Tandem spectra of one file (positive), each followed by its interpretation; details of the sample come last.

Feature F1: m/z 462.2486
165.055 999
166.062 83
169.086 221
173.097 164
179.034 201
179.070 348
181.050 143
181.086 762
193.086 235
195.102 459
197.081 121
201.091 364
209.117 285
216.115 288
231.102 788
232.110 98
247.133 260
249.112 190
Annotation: Ion C25H36NO7+, likely [M+NH4]+ of C25H32O7; structure open. RT = 694 s.
Peaks:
- 165.055 = C9H9O3+
- 169.086 = C9H13O3+
- 173.097 = C12H13O+
- 179.034 = C9H7O4+
- 179.070 = C10H11O3+
- 181.050 = C9H9O4+
- 181.086 = C10H13O3+
- 193.086 = C11H13O3+
- 195.102 = C11H15O3+
- 197.081 = C10H13O4+
- 201.091 = C13H13O2+
- 209.117 = C12H17O3+
- 216.115 = C14H16O2+•
- 231.102 = C14H15O3+
- 247.133 = C15H19O3+
- 249.112 = C14H17O4+

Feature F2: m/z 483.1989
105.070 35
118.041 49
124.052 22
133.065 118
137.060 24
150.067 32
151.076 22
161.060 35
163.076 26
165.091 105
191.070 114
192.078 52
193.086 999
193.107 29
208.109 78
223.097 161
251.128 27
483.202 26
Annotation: Composition C25H32NaO8+; not identified further. Likely class: Benzene and substituted derivatives. RT = 695 s.
Peaks:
- 133.065 = C9H9O+
- 165.091 = C10H13O2+
- 191.070 = C11H11O3+
- 193.086 = C11H13O3+
- 223.097 = C12H15O4+
- 483.202 = precursor

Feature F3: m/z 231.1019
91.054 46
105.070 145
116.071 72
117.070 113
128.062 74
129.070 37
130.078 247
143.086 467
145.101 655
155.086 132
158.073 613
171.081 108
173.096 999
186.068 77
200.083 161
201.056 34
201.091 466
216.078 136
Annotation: Composition C14H15O3+; not identified further. RT = 696 s.
Peaks:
- 91.054 = C7H7+
- 105.070 = C8H9+
- 117.070 = C9H9+
- 130.078 = C10H10+•
- 143.086 = C11H11+ (loss of C3H4O3)
- 145.101 = C11H13+ (loss of C3H2O3)
- 155.086 = C12H11+ (loss of C2H4O3)
- 158.073 = C11H10O+•
- 171.081 = C12H11O+ (loss of C2H4O2)
- 173.096 = C12H13O+ (loss of C2H2O2)
- 200.083 = C13H12O2+•
- 201.091 = C13H13O2+ (loss of CH2O)
- 216.078 = C13H12O3+•

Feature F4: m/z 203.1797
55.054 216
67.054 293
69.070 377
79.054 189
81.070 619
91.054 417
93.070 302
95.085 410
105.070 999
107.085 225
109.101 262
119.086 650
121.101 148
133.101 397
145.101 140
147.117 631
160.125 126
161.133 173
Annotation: Composition C15H23+; not identified further. RT = 699 s.
Peaks:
- 55.054 = C4H7+
- 67.054 = C5H7+
- 69.070 = C5H9+
- 79.054 = C6H7+
- 81.070 = C6H9+
- 91.054 = C7H7+
- 93.070 = C7H9+
- 95.085 = C7H11+
- 105.070 = C8H9+ (loss of C7H14)
- 107.085 = C8H11+ (loss of C7H12)
- 109.101 = C8H13+ (loss of C7H10)
- 119.086 = C9H11+ (loss of C6H12)
- 121.101 = C9H13+ (loss of C6H10)
- 133.101 = C10H13+ (loss of C5H10)
- 145.101 = C11H13+ (loss of C4H10)
- 147.117 = C11H15+ (loss of C4H8)
- 160.125 = C12H16+•
- 161.133 = C12H17+ (loss of C3H6)

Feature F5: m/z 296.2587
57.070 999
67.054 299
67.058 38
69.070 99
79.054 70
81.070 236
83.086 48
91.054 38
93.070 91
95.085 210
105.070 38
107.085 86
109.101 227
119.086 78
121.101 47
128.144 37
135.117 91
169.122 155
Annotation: Composition C18H34NO2+; not identified further. RT = 700 s.
Peaks:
- 57.070 = C4H9+
- 67.054 = C5H7+
- 69.070 = C5H9+
- 79.054 = C6H7+
- 81.070 = C6H9+
- 83.086 = C6H11+
- 93.070 = C7H9+
- 95.085 = C7H11+
- 107.085 = C8H11+
- 109.101 = C8H13+
- 119.086 = C9H11+
- 121.101 = C9H13+
- 135.117 = C10H15+
- 169.122 = C10H17O2+

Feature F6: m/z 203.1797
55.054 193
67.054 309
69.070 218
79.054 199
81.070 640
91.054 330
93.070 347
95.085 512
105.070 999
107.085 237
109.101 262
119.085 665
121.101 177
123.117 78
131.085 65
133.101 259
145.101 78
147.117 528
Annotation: Composition C15H23+; not identified further. RT = 706 s.
Peaks:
- 55.054 = C4H7+
- 67.054 = C5H7+
- 69.070 = C5H9+
- 79.054 = C6H7+
- 81.070 = C6H9+
- 91.054 = C7H7+
- 93.070 = C7H9+
- 95.085 = C7H11+
- 105.070 = C8H9+ (loss of C7H14)
- 107.085 = C8H11+ (loss of C7H12)
- 109.101 = C8H13+ (loss of C7H10)
- 119.085 = C9H11+ (loss of C6H12)
- 121.101 = C9H13+ (loss of C6H10)
- 123.117 = C9H15+ (loss of C6H8)
- 131.085 = C10H11+ (loss of C5H12)
- 133.101 = C10H13+ (loss of C5H10)
- 145.101 = C11H13+ (loss of C4H10)
- 147.117 = C11H15+ (loss of C4H8)

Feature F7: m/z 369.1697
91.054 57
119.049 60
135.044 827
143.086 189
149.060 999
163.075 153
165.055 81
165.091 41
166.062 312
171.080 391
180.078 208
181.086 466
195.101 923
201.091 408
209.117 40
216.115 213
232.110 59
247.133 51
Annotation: Composition C22H25O5+; not identified further. RT = 708 s.
Peaks:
- 91.054 = C7H7+
- 119.049 = C8H7O+
- 135.044 = C8H7O2+
- 143.086 = C11H11+
- 149.060 = C9H9O2+
- 163.075 = C10H11O2+
- 165.055 = C9H9O3+
- 165.091 = C10H13O2+
- 166.062 = C9H10O3+•
- 171.080 = C12H11O+
- 180.078 = C10H12O3+•
- 181.086 = C10H13O3+
- 195.101 = C11H15O3+
- 201.091 = C13H13O2+
- 209.117 = C12H17O3+
- 216.115 = C14H16O2+•
- 247.133 = C15H19O3+

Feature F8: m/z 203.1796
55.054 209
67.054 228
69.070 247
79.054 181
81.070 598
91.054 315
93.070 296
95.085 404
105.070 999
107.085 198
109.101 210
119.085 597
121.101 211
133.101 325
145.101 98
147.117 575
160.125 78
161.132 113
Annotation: Composition C15H23+; not identified further. RT = 709 s.
Peaks:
- 55.054 = C4H7+
- 67.054 = C5H7+
- 69.070 = C5H9+
- 79.054 = C6H7+
- 81.070 = C6H9+
- 91.054 = C7H7+
- 93.070 = C7H9+
- 95.085 = C7H11+
- 105.070 = C8H9+ (loss of C7H14)
- 107.085 = C8H11+ (loss of C7H12)
- 109.101 = C8H13+ (loss of C7H10)
- 119.085 = C9H11+ (loss of C6H12)
- 121.101 = C9H13+ (loss of C6H10)
- 133.101 = C10H13+ (loss of C5H10)
- 145.101 = C11H13+ (loss of C4H10)
- 147.117 = C11H15+ (loss of C4H8)
- 161.132 = C12H17+ (loss of C3H6)

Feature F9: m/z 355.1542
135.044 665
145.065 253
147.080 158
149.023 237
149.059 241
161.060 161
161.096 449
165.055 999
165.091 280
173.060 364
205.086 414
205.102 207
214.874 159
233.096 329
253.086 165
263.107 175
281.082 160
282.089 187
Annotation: Ion C21H23O5+, likely [M+H]+ of C21H22O5; structure open. RT = 709 s.
Peaks:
- 135.044 = C8H7O2+
- 145.065 = C10H9O+
- 147.080 = C10H11O+
- 149.023 = C8H5O3+
- 149.059 = C9H9O2+
- 161.060 = C10H9O2+
- 161.096 = C11H13O+
- 165.055 = C9H9O3+
- 165.091 = C10H13O2+
- 173.060 = C11H9O2+
- 205.086 = C12H13O3+
- 205.102 = C16H13+
- 233.096 = C17H13O+
- 253.086 = C16H13O3+
- 282.089 = C17H14O4+•

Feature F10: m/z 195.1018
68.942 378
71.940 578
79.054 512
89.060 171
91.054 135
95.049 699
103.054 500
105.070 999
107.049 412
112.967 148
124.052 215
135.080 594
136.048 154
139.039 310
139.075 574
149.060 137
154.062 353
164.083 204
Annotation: Ion C11H15O3+, likely [M+H]+ of C11H14O3; structure open. RT = 712 s.
Peaks:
- 79.054 = C6H7+
- 91.054 = C7H7+
- 95.049 = C6H7O+
- 103.054 = C8H7+ (loss of C3H8O3)
- 105.070 = C8H9+ (loss of C3H6O3)
- 107.049 = C7H7O+ (loss of C4H8O2)
- 124.052 = C7H8O2+•
- 135.080 = C9H11O+ (loss of C2H4O2)
- 139.039 = C7H7O3+ (loss of C4H8)
- 139.075 = C8H11O2+ (loss of C3H4O)
- 149.060 = C9H9O2+ (loss of C2H6O)
- 154.062 = C8H10O3+•
- 164.083 = C10H12O2+•

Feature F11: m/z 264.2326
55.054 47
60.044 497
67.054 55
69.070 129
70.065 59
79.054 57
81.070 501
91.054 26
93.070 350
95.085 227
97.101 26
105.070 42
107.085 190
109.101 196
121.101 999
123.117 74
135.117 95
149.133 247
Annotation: Composition C17H30NO+; not identified further. Likely class: Prenol lipids. RT = 713 s.
Peaks:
- 55.054 = C4H7+
- 60.044 = C2H6NO+
- 67.054 = C5H7+
- 69.070 = C5H9+
- 70.065 = C4H8N+
- 79.054 = C6H7+
- 81.070 = C6H9+
- 93.070 = C7H9+
- 95.085 = C7H11+
- 105.070 = C8H9+
- 107.085 = C8H11+
- 109.101 = C8H13+
- 121.101 = C9H13+
- 123.117 = C9H15+
- 135.117 = C10H15+
- 149.133 = C11H17+
Candidates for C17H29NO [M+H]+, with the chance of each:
- CC(=O)NC1(C)CCC(C(C)=CC=CC(C)C)CC1 (16%)
- CC(=O)NC(C)(CCC=C(C)C)C1CC=C(C)CC1 (in silico) (6%)
- CC(=O)NC12CCCC(C)(CCC3C1CC3(C)C)C2 (4%)
- other (74%)

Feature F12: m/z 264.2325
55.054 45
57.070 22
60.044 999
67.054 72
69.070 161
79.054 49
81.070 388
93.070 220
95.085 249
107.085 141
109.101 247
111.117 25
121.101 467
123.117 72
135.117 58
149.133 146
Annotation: Composition C17H30NO+; not identified further. Likely class: Prenol lipids. RT = 716 s.
Peaks:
- 55.054 = C4H7+
- 60.044 = C2H6NO+
- 67.054 = C5H7+
- 69.070 = C5H9+
- 79.054 = C6H7+
- 81.070 = C6H9+
- 93.070 = C7H9+
- 95.085 = C7H11+
- 107.085 = C8H11+
- 109.101 = C8H13+
- 121.101 = C9H13+
- 123.117 = C9H15+
- 135.117 = C10H15+
- 149.133 = C11H17+

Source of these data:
Sample origin: Piper
Mass spectrometer: Orbitrap ID-X
Preparation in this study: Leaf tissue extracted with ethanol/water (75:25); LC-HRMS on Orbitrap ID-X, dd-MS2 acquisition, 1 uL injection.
Extract: ethanol/water 75:25
Method: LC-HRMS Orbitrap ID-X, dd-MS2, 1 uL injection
Material: leaf
Project: Piper Plants LC-HRMS Screening
